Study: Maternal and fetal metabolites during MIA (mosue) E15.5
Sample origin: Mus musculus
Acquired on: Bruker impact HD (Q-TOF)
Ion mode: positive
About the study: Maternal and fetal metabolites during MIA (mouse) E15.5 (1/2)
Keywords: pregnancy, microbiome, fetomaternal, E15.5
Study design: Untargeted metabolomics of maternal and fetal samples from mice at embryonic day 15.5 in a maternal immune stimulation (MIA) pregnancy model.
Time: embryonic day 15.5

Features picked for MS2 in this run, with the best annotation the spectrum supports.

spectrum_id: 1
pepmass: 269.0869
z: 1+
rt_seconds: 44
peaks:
{136.0611, 26.2},{137.0448, 100.0} = C5H5N4O+ (*n1cnc2c(=O)nc[nH]c21),{138.0491, 6.3}
Result: C10H12N4O5, seen as [M+H]+; assigned to Inosine, O=c1nc[nH]c2c1ncn2C1OC(CO)C(O)C1O. Class: Purine nucleosides.
Chance of each structure for C10H12N4O5 [M+H]+: Inosine, O=c1nc[nH]c2c1ncn2C1OC(CO)C(O)C1O (91%); none of these (9%)

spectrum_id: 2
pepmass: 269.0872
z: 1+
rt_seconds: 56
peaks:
{136.0607, 36.0} = C4H10NO4+,{137.0447, 100.0} = C5H5N4O+ (*n1cnc2c(=O)nc[nH]c21),{138.0473, 7.9}
Result: C10H12N4O5, seen as [M+H]+; assigned to Inosine, O=c1nc[nH]c2c1ncn2C1OC(CO)C(O)C1O. Class: Purine nucleosides.
Chance of each structure for C10H12N4O5 [M+H]+: Inosine, O=c1nc[nH]c2c1ncn2C1OC(CO)C(O)C1O (91%); none of these (9%)

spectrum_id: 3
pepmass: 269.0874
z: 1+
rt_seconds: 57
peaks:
{136.0608, 28.9},{137.0451, 100.0} = C5H5N4O+ (*n1cnc2c(=O)nc[nH]c21),{138.0475, 7.4}
Result: C10H12N4O5, seen as [M+H]+; assigned to Inosine, O=c1nc[nH]c2c1ncn2C1OC(CO)C(O)C1O. Class: Purine nucleosides.
Chance of each structure for C10H12N4O5 [M+H]+: Inosine, O=c1nc[nH]c2c1ncn2C1OC(CO)C(O)C1O (91%); none of these (9%)

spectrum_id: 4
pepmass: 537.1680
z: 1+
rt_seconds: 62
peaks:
{112.0516, 2.3},{136.0590, 7.9} = C4H10NO4+,{137.0452, 100.0} = C5H5N4O+,{138.0481, 5.3},{192.9751, 2.0},{216.0144, 2.8},{268.1044, 14.8},{269.0869, 15.5},
{270.0932, 3.4},{275.1201, 2.0},{311.0246, 2.3},{341.0258, 3.0},{501.7346, 2.3},{508.0108, 2.0}
Result: The ion is C20H25N8O10+. Class: Purine nucleosides.
Chance of each structure for C10H12N4O5 [2M+H]+: Inosine, O=c1nc[nH]c2c1ncn2C1OC(CO)C(O)C1O (30%); none of these (70%)

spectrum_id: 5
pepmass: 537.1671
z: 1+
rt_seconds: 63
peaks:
{136.0597, 5.3} = C4H10NO4+,{137.0454, 100.0} = C5H5N4O+,{138.0453, 2.9},{152.0520, 2.2},{268.1022, 17.8},{269.0866, 21.3},{270.0928, 2.1},{356.0377, 2.7}
Result: The ion is C20H25N8O10+. Class: Purine nucleosides.
Chance of each structure for C10H12N4O5 [2M+H]+: Inosine, O=c1nc[nH]c2c1ncn2C1OC(CO)C(O)C1O (30%); none of these (70%)

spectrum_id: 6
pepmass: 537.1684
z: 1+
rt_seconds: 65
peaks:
{119.0340, 2.1},{136.0599, 7.0} = C4H10NO4+,{137.0446, 100.0},{138.0474, 4.4},{139.0490, 2.3},{268.1042, 13.0},{269.0855, 35.6},{270.0873, 2.3}
Result: The ion is C20H25N8O10+. Class: Purine nucleosides.
Chance of each structure for C10H12N4O5 [2M+H]+: Inosine, O=c1nc[nH]c2c1ncn2C1OC(CO)C(O)C1O (30%); none of these (70%)

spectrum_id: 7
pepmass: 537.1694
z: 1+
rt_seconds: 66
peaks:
{136.0636, 6.0},{137.0450, 100.0} = C5H5N4O+,{138.0445, 6.1},{268.1021, 12.4},{269.0883, 27.3} = C11H9N8O+,{270.0880, 4.6}
Result: The ion is C20H25N8O10+. Class: Purine nucleosides.
Chance of each structure for C10H12N4O5 [2M+H]+: Inosine, O=c1nc[nH]c2c1ncn2C1OC(CO)C(O)C1O (30%); none of these (70%)

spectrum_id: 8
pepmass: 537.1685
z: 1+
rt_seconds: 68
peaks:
{136.0603, 9.8},{137.0451, 100.0} = C5H5N4O+,{138.0475, 6.2},{268.1040, 15.1},{269.0868, 36.5},{270.0925, 5.4}
Result: The ion is C20H25N8O10+. Class: Purine nucleosides.
Chance of each structure for C10H12N4O5 [2M+H]+: Inosine, O=c1nc[nH]c2c1ncn2C1OC(CO)C(O)C1O (30%); none of these (70%)

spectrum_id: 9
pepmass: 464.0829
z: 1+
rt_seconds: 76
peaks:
{110.1173, 5.0},{132.9900, 4.6},{136.0622, 14.4},{148.0681, 5.1},{162.0765, 40.9} = C7H8N5+,{188.0585, 12.1},{192.0502, 10.1},{206.0653, 5.3},
{230.1063, 4.2},{234.0650, 4.2} = C14H8N3O+,{252.0165, 6.4},{252.0718, 100.0},{253.0721, 15.8},{257.9869, 5.4},{281.1943, 4.6},{307.1362, 4.6},
{380.4522, 6.4},{464.0839, 83.4} = C14H19N5O11P+ precursor
Result: Level 3: C14H18N5O11P | [M+H]+ | 2-[[9-[(2S,3S,4R,5R)-3,4-dihydroxy-5-(phosphonooxymethyl)oxolan-2-yl]purin-6-yl]amino]butanedioic acid or isomer | O=C(O)CC(Nc1ncnc2c1ncn2C1OC(COP(=O)(O)O)C(O)C1O)C(=O)O. Class: Nucleosides, nucleotides, and analogues > Purine nucleotides.

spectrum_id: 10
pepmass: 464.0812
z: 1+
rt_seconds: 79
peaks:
{116.9656, 5.8},{136.0602, 17.5},{162.0770, 31.4} = C7H8N5+,{188.0583, 20.8},{192.0499, 23.8},{206.0599, 7.2},{234.0632, 14.8} = C7H13N3O4P+,{239.8469, 5.2},
{243.0510, 6.0},{252.0713, 100.0},{253.0766, 7.0},{262.0171, 6.0},{288.9181, 5.0},{318.9185, 6.0},{333.0422, 5.8},{378.0303, 4.8},
{390.4279, 9.6},{464.0804, 70.4} = C14H19N5O11P+ precursor
Result: C14H18N5O11P, [M+H]+: 2-[[9-[(2S,3S,4R,5R)-3,4-dihydroxy-5-(phosphonooxymethyl)oxolan-2-yl]purin-6-yl]amino]butanedioic acid or an isomer (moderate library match). O=C(O)CC(Nc1ncnc2c1ncn2C1OC(COP(=O)(O)O)C(O)C1O)C(=O)O

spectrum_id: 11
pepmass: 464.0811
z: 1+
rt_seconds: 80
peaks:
{136.0606, 12.8},{158.9926, 6.7},{159.0782, 5.7},{162.0766, 17.4} = C7H8N5+,{163.0771, 9.0},{188.0547, 11.9} = C7H10NO5+,{192.0503, 10.3},{201.0684, 5.5},
{204.9989, 4.6},{206.0673, 13.3},{234.0585, 11.5},{248.9576, 5.3},{252.0709, 100.0},{336.1736, 4.8},{396.4845, 5.0},{401.1974, 6.0},
{436.0522, 4.6},{464.0810, 79.4} = C14H19N5O11P+ precursor
Result: Tentative: 2-[[9-[(2S,3S,4R,5R)-3,4-dihydroxy-5-(phosphonooxymethyl)oxolan-2-yl]purin-6-yl]amino]butanedioic acid (C14H18N5O11P, [M+H]+), O=C(O)CC(Nc1ncnc2c1ncn2C1OC(COP(=O)(O)O)C(O)C1O)C(=O)O, or a close isomer.

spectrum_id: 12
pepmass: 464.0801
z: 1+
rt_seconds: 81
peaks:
{98.0291, 3.3},{136.0589, 14.8} = C4H10NO4+,{146.9726, 2.6},{162.0757, 16.7},{188.0525, 3.9},{188.9149, 3.0},{206.0659, 8.7},{234.0623, 5.4},
{252.0728, 100.0},{253.0744, 20.1},{308.8809, 2.9},{322.0742, 3.4},{336.3053, 2.9},{407.0071, 3.9},{418.8584, 2.7},{446.1189, 2.8},
{462.2154, 3.0},{464.0810, 52.0} = C14H19N5O11P+ precursor
Result: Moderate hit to 2-[[9-[(2S,3S,4R,5R)-3,4-dihydroxy-5-(phosphonooxymethyl)oxolan-2-yl]purin-6-yl]amino]butanedioic acid, O=C(O)CC(Nc1ncnc2c1ncn2C1OC(COP(=O)(O)O)C(O)C1O)C(=O)O; C14H18N5O11P as [M+H]+. The formula is firmer than the structure. (Nucleosides, nucleotides, and analogues / Purine nucleotides)

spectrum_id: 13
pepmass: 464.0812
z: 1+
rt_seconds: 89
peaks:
{136.0615, 9.7} = C5H6N5+ protonated adenine,{139.0336, 2.1},{162.0776, 17.7},{188.0643, 3.9},{192.0509, 6.1} = C7H6N5O2+,{206.0668, 7.2},{234.0570, 5.6},{252.0720, 100.0},
{253.0755, 6.6},{254.0839, 2.2},{464.0807, 64.6} = C14H19N5O11P+ precursor
Result: Neutral formula C14H18N5O11P ([M+H]+); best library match 2-[[9-[(2S,3S,4R,5R)-3,4-dihydroxy-5-(phosphonooxymethyl)oxolan-2-yl]purin-6-yl]amino]butanedioic acid, SMILES O=C(O)CC(Nc1ncnc2c1ncn2C1OC(COP(=O)(O)O)C(O)C1O)C(=O)O. Class: Purine nucleotides.

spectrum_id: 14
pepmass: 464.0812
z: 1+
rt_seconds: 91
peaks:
{136.0614, 6.2} = C5H6N5+ protonated adenine,{148.0612, 2.4},{162.0762, 19.4},{188.0553, 5.7},{192.0496, 10.8},{206.0646, 4.8},{234.0631, 7.1} = C7H13N3O4P+,{252.0722, 100.0},
{253.0752, 9.4},{464.0803, 99.4} = C14H19N5O11P+ precursor
Result: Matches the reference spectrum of 2-[[9-[(2S,3S,4R,5R)-3,4-dihydroxy-5-(phosphonooxymethyl)oxolan-2-yl]purin-6-yl]amino]butanedioic acid. Formula C14H18N5O11P, ion [M+H]+, structure O=C(O)CC(Nc1ncnc2c1ncn2C1OC(COP(=O)(O)O)C(O)C1O)C(=O)O.

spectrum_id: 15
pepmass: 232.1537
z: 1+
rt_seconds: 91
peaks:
{85.0279, 32.6} = C4H5O2+,{85.9556, 2.0},{98.9758, 2.9},{101.0690, 2.7},{110.0698, 2.0},{141.0078, 2.0},{144.0905, 2.6},{162.9665, 3.6},
{168.9449, 2.2},{173.0809, 11.6} = C8H13O4+ (C3H9N lost),{174.0817, 4.8},{174.9664, 3.0},{190.9632, 2.6},{204.0056, 2.8},{209.0330, 2.1},{221.9654, 2.1},
{228.9923, 2.9},{232.1534, 100.0} = C11H22NO4+ precursor
Result: The ion is C11H22NO4+.

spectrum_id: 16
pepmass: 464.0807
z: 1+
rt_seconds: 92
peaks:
{136.0612, 5.9} = C5H6N5+ protonated adenine,{162.0769, 12.9} = C7H8N5+,{188.0560, 4.7} = C8H6N5O+,{192.0515, 8.4},{206.0667, 5.6} = C8H8N5O2+,{234.0604, 5.3},{252.0716, 100.0} = C9H10N5O4+ (*n1cnc2c(NC(CC(=O)O)C(=O)O)ncnc21),{253.0744, 9.8},
{464.0802, 74.9} = C14H19N5O11P+ precursor
Result: [M+H]+ of 2-[[9-[(2S,3S,4R,5R)-3,4-dihydroxy-5-(phosphonooxymethyl)oxolan-2-yl]purin-6-yl]amino]butanedioic acid (C14H18N5O11P); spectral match. O=C(O)CC(Nc1ncnc2c1ncn2C1OC(COP(=O)(O)O)C(O)C1O)C(=O)O

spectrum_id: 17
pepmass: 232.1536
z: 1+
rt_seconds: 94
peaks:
{85.0276, 31.7} = C4H5O2+,{129.1007, 1.6},{132.9538, 1.1},{144.1019, 6.3} = C7H14NO2+ (C4H8O2 lost),{144.9597, 0.9},{173.0796, 15.2} = C8H13O4+ (C3H9N lost),{173.9864, 0.9},{174.0812, 1.0},
{175.0729, 1.0},{180.9859, 1.6},{190.9576, 1.1},{197.1245, 1.0},{209.0623, 1.4},{219.0199, 1.2},{226.1546, 1.4},{227.1670, 1.2},
{228.2314, 1.0},{232.1531, 100.0} = C11H22NO4+ precursor
Result: Fragments are those of a acylcarnitine. Mass fits CAR 4:0, C11H21NO4, as [M+H]+.

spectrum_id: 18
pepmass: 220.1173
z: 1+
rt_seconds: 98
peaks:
{85.0642, 1.7} = C5H9O+,{87.0797, 0.6} = C5H11O+,{90.0540, 16.1} = C3H8NO2+,{91.0591, 0.6},{98.0241, 0.9} = C4H4NO2+,{100.0367, 0.6},{103.0725, 0.7},{116.0338, 2.4} = C4H6NO3+ (*C(=O)NCCC(=O)O),
{124.0749, 1.3} = C7H10NO+ (C2H8O4 lost),{142.0863, 0.7} = C7H12NO2+ (C2H6O3 lost),{160.0956, 0.6} = C7H14NO3+ (*CNC(=O)C(O)C(C)(C)CO),{177.0050, 0.6},{184.0968, 5.7} = C9H14NO3+ (2 H2O lost),{195.0167, 0.7},{202.0773, 0.5},{202.1051, 11.3},
{203.1116, 1.2},{220.1174, 100.0} = C9H18NO5+ precursor
Result: [M+H]+ of pantothenic acid (C9H17NO5); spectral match. CC(C)(CO)C(O)C(=O)NCCC(=O)O

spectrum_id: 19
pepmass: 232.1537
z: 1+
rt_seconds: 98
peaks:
{85.0278, 33.6} = C4H5O2+,{86.0310, 1.3},{86.0968, 0.7},{144.1019, 2.0} = C7H14NO2+ (C4H8O2 lost),{173.0800, 12.8} = C8H13O4+ (C3H9N lost),{174.0831, 2.3},{213.1141, 0.8},{232.1539, 100.0} = C11H22NO4+ precursor
Result: [M+H]+ of CAR 4:0, C11H21NO4; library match, given at the level the spectrum supports.

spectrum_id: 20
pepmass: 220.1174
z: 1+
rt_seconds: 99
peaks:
{85.0636, 1.0} = C5H9O+,{90.0543, 16.7} = C3H8NO2+,{95.0490, 0.6} = C6H7O+,{98.0229, 1.0} = C4H4NO2+,{103.0757, 1.2} = C5H11O2+ (*C(O)C(C)(C)CO),{116.0346, 2.6} = C4H6NO3+ (*C(=O)NCCC(=O)O),{124.0750, 2.8} = C7H10NO+ (C2H8O4 lost),{132.1028, 0.5},
{142.0843, 1.5},{160.0963, 1.1} = C7H14NO3+ (*CNC(=O)C(O)C(C)(C)CO),{166.0852, 0.9} = C9H12NO2+ (3 H2O lost),{184.0954, 6.1} = C9H14NO3+ (2 H2O lost),{202.1070, 14.2} = C9H16NO4+ (H2O lost),{203.1097, 0.9},{220.1171, 100.0} = C9H18NO5+ precursor
Result: C9H17NO5, seen as [M+H]+. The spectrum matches pantothenic acid, CC(C)(CO)C(O)C(=O)NCCC(=O)O (MSI level 2).

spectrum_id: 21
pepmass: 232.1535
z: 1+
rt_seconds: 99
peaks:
{85.0277, 31.9} = C4H5O2+,{86.0314, 0.9},{144.1022, 1.8} = C7H14NO2+ (C4H8O2 lost),{173.0802, 11.6} = C8H13O4+ (C3H9N lost),{232.1537, 100.0} = C11H22NO4+ precursor
Result: The ion is C11H22NO4+. Class: Fatty Acyls.

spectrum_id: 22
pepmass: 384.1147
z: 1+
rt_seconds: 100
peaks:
{136.0610, 9.1} = C5H6N5+ protonated adenine,{148.0606, 2.2},{162.0768, 17.2} = C7H8N5+,{188.0556, 10.5} = C8H6N5O+,{192.0509, 11.0} = C7H6N5O2+,{206.0668, 6.9} = C8H8N5O2+,{234.0613, 8.4} = C9H8N5O3+,{252.0722, 100.0} = C9H10N5O4+ (*n1cnc2c(NC(CC(=O)O)C(=O)O)ncnc21),
{253.0748, 8.6},{384.1143, 48.4} = C14H18N5O8+ precursor
Result: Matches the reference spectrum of S-N6-succinyladenosine. Formula C14H17N5O8, ion [M+H]+, structure O=C(O)CC(Nc1ncnc2c1ncn2C1OC(CO)C(O)C1O)C(=O)O.

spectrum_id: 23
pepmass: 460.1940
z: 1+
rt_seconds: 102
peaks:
{102.0538, 2.0},{129.1026, 2.9},{153.0648, 2.8},{165.0734, 2.7},{166.0735, 5.2},{180.0874, 23.5} = C7H10N5O+ (*C1CNc2nc(N)[nH]c(=O)c2N1C),{194.1010, 8.6} = C7H16NO5+,{242.0982, 3.3},
{313.1398, 100.0} = C15H17N6O2+ (*C(=O)c1ccc(NCC2CNc3nc(N)[nH]c(=O)c3N2C)cc1),{314.1422, 9.6},{331.1528, 3.0},{458.2554, 4.1},{458.6861, 2.1},{460.1930, 29.1} = C20H26N7O6+ precursor
Result: C20H25N7O6, seen as [M+H]+; assigned to 5-methyltetrahydrofolic acid, CN1c2c(nc(N)[nH]c2=O)NCC1CNc1ccc(C(=O)NC(CCC(=O)O)C(=O)O)cc1. Class: Pteridines and derivatives.
Chance of each structure for C20H25N7O6 [M+H]+: 5-methyltetrahydrofolic acid, CN1c2c(nc(N)[nH]c2=O)NCC1CNc1ccc(C(=O)NC(CCC(=O)O)C(=O)O)cc1 (93%); none of these (7%)

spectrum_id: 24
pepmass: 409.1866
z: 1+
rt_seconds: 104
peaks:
{118.0637, 4.6} = C8H8N+,{129.1027, 3.2},{132.0785, 2.8},{144.0805, 5.2} = C10H10N+,{146.0594, 23.6} = C9H8NO+,{159.0921, 4.5},{170.0592, 4.2} = C11H8NO+,{188.0693, 100.0} = C11H10NO2+,
{189.0744, 6.1},{205.0963, 98.7} = C11H13N2O2+,{206.0976, 8.1},{213.1243, 2.3},{316.6794, 2.1},{407.2120, 2.8}
Result: The ion is C22H25N4O4+. Class: Indoles and derivatives.

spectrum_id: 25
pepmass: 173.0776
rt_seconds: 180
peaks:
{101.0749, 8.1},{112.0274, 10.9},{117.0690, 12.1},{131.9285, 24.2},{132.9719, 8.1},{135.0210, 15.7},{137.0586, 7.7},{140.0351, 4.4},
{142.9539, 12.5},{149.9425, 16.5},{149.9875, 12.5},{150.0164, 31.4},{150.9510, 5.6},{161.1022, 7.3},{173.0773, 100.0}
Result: Not annotated.

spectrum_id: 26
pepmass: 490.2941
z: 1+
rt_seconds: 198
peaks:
{85.0275, 8.5} = C4H5O2+,{86.0956, 22.0} = C5H12N+,{104.1078, 27.5},{144.0847, 9.2},{184.0735, 100.0},{192.9681, 9.5},{208.9987, 9.5} = C9H6O4P+,{220.0670, 7.5},
{233.1554, 9.2},{259.9814, 7.9},{302.1307, 8.5},{308.2295, 7.9},{400.6675, 10.8},{401.1366, 9.2},{418.2825, 8.2},{468.0375, 8.9},
{488.3357, 29.5},{490.2916, 92.5} = C24H45NO7P+ precursor
Result: [M+H]+ of LPC 16:3, C24H44NO7P (rule-based lipid annotation).

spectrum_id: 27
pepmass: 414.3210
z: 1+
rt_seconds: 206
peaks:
{85.0282, 10.4} = C4H5O2+,{119.0850, 2.6} = C9H11+,{127.0793, 4.1},{132.0151, 2.8},{137.1318, 2.4} = C10H17+,{144.1016, 4.2} = C7H14NO2+,{145.0395, 3.5},{147.1159, 2.6} = C11H15+,
{270.1981, 3.4},{277.1073, 2.9},{285.0975, 2.9},{317.1880, 3.5},{330.9663, 3.4},{334.9805, 2.9},{390.9747, 4.3},{407.8569, 2.7},
{412.3071, 2.6},{414.3177, 100.0} = C23H44NO5+ precursor
Result: acylcarnitine; CAR 16:1;O; C23H43NO5; [M+H]+. The places of the oxygens and of any double bond are not determined.

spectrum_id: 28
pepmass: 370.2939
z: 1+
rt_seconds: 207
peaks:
{85.0041, 1.1},{85.0279, 16.7} = C4H5O2+,{111.1134, 2.4},{144.0991, 2.7},{145.1021, 1.1},{191.1859, 2.3},{201.1260, 1.3} = C14H17O+,{201.1607, 1.1},
{284.8948, 1.1},{285.9757, 1.1},{295.1828, 1.6},{311.2228, 3.6},{328.0461, 1.1},{335.1937, 1.1},{339.9535, 1.1},{368.1331, 1.2},
{368.3376, 3.3},{370.2950, 100.0} = C21H40NO4+ precursor
Result: The ion is C21H40NO4+.

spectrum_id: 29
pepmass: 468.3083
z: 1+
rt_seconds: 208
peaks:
{86.0957, 6.9} = C5H12N+,{124.9989, 10.9} = C2H6O4P+,{184.0733, 100.0} = C5H15NO4P+,{185.0770, 9.0},{415.7335, 2.3},{450.3539, 2.0},{468.3083, 58.3} = C22H47NO7P+ precursor
Result: The ion is C22H47NO7P+. Class: Glycerophospholipids.
